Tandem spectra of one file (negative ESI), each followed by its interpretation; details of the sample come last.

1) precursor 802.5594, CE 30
168.0430 = 323, 224.0696 = 207, 241.2172 = 3527 <C15H29O2->, 242.2207 = 175, 253.2171 = 166,
267.2327 = 198, 279.2328 = 9999 <C18H31O2->, 280.2363 = 560, 448.2829 = 131, 466.2935 = 518 <C22H45NO7P->,
728.5234 = 2335 <C40H75NO8P- loss of C3H6O2>, 729.5264 = 344
Call: phosphatidylcholine; PC 15:0_18:2; C41H78NO8P; [M+CH3COO]-. Observed at 584 s.

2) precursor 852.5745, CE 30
168.0431 = 343, 224.0693 = 248, 259.2427 = 165, 267.2329 = 4028 <C17H31O2->, 268.2363 = 235,
275.2014 = 207, 295.2645 = 125, 303.2330 = 9999 <C20H31O2->, 304.2363 = 635, 474.2993 = 143,
492.3098 = 616 <C24H47NO7P->, 778.5394 = 2416 <C44H77NO8P- loss of C3H6O2>, 779.5424 = 373
Call: Fragments are those of a phosphatidylcholine. Mass fits PC 17:1_20:4, C45H80NO8P, as [M+CH3COO]-. Observed at 586 s.

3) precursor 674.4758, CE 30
88.8998 = 185, 140.0112 = 270, 196.0385 = 280, 227.2024 = 644 <C14H27O2->, 241.2172 = 4585 <C15H29O2->,
253.2173 = 9999 <C16H29O2->, 254.2204 = 424, 267.2334 = 1092 <C17H31O2->, 438.2642 = 630, 674.4757 = 1070 <precursor>
Call: Lipid: PE 15:0_16:1 (C36H70NO8P, [M-H]-). Observed at 588 s.

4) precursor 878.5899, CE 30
96.9606 = 1505, 130.9139 = 1124, 168.0435 = 1487 <C4H11NO4P->, 224.0704 = 1014, 235.0652 = 986,
291.2336 = 9755 <C19H31O2->, 293.2480 = 7802 <C19H33O2->, 303.2329 = 9999 <C20H31O2->, 304.2379 = 1957, 305.2477 = 7997 <C20H33O2->,
332.7849 = 944, 584.2266 = 924, 804.5504 = 4877, 836.8496 = 1019
Call: Level 3: PC 39:6 | C47H82NO8P | [M+CH3COO]-. Observed at 588 s.

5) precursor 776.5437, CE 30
136.9020 = 178, 168.0438 = 248, 224.0696 = 189, 227.2017 = 4758 <C14H27O2->, 228.1744 = 150,
228.2044 = 307, 267.1956 = 251, 267.2030 = 159, 267.2328 = 9999 <C17H31O2->, 268.2383 = 664,
391.0129 = 158, 434.2693 = 157, 452.2787 = 420 <C21H43NO7P->, 492.3141 = 253, 532.1757 = 186,
702.5112 = 2837, 703.5092 = 407
Call: Fragments are those of a phosphatidylcholine. Mass fits PC 14:0_17:1, C39H76NO8P, as [M+CH3COO]-. Chain lengths come from the fragments; sn-positions and double-bond positions are open. Observed at 592 s.

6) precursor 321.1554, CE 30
57.0345 = 3967 <C3H5O->, 59.0139 = 9999 <C2H3O2->, 220.8417 = 2632, 240.1496 = 2863, 268.9425 = 2663
Call: Composition C14H25O8-; not identified further. Observed at 593 s.

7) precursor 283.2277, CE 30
57.0346 = 9944 <C3H5O->, 59.0136 = 7206 <C2H3O2->, 81.0345 = 6860 <C5H5O->, 83.0501 = 9999 <C5H7O->, 239.1655 = 9343 <C14H23O3- loss of C3H8>,
239.2009 = 8808 <C15H27O2- loss of C2H4O>
Call: Composition C17H31O3-; not identified further. Observed at 593 s.

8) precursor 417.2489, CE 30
59.0137 = 9999 <C2H3O2->, 87.0086 = 1313 <C3H3O3->, 302.9719 = 841, 399.9672 = 799
Call: Composition C21H37O8-; not identified further. Observed at 594 s.

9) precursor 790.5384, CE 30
168.0431 = 880 <C4H11NO4P->, 203.1805 = 374, 223.1705 = 121, 224.0694 = 615 <C7H15NO5P->, 241.2173 = 441 <C15H29O2->,
257.2275 = 2272 <C19H29->, 258.2311 = 164, 267.2329 = 1006 <C17H31O2->, 281.2487 = 7826 <C18H33O2->, 282.2520 = 532,
301.2173 = 9999 <C20H29O2->, 302.2209 = 808, 488.3148 = 197, 506.3254 = 1036 <C25H49NO7P->, 507.3286 = 105,
716.5260 = 267, 790.5396 = 864 <precursor>
Call: Composition C45H77NO8P-; not identified further. Class: Glycerophospholipids. Observed at 595 s.

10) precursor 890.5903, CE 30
168.0432 = 784 <C4H11NO4P->, 203.1806 = 346, 224.0700 = 587 <C7H15NO5P->, 257.2276 = 1763 <C19H29->, 258.2307 = 130,
259.2431 = 345, 301.2173 = 9999 <C20H29O2->, 302.2206 = 701, 303.2331 = 4873 <C20H31O2->, 304.2367 = 423,
305.2487 = 2829 <C20H33O2->, 306.2525 = 174, 307.2642 = 6274 <C20H35O2->, 308.2675 = 399, 514.3296 = 255,
530.3290 = 311, 532.3418 = 1144 <C27H51NO7P->, 533.3427 = 150, 816.5545 = 3415 <C47H79NO8P- loss of C3H6O2>, 817.5566 = 682
Call: Level 3: PC 40:7 | C48H82NO8P | [M+CH3COO]-. Observed at 595 s.

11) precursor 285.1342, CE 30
59.0140 = 9999 <C2H3O2->, 79.9590 = 3964, 87.0094 = 6386 <C3H3O3->, 241.1438 = 4207 <C13H21O4- loss of CO2>, 267.1946 = 7039,
285.1370 = 4070 <precursor>
Call: Composition C14H21O6-; not identified further. Observed at 596 s.

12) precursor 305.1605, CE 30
57.0346 = 2697 <C3H5O->, 59.0137 = 9999 <C2H3O2->, 104.0621 = 1505
Call: Composition C14H25O7-; not identified further. Observed at 596 s.

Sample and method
Source: Caenorhabditis elegans
Instrument: Thermo Orbitrap ID-X Tribrid
Genotype: wild type
Material: whole worms (day 1 adults)
Time: day 1 adult
Medium: NGM plates with OP50, 51 mM NaCl
Method: negative mode lipidomics, C18
Sample: sample source: C.Elegans tissue
Dataset: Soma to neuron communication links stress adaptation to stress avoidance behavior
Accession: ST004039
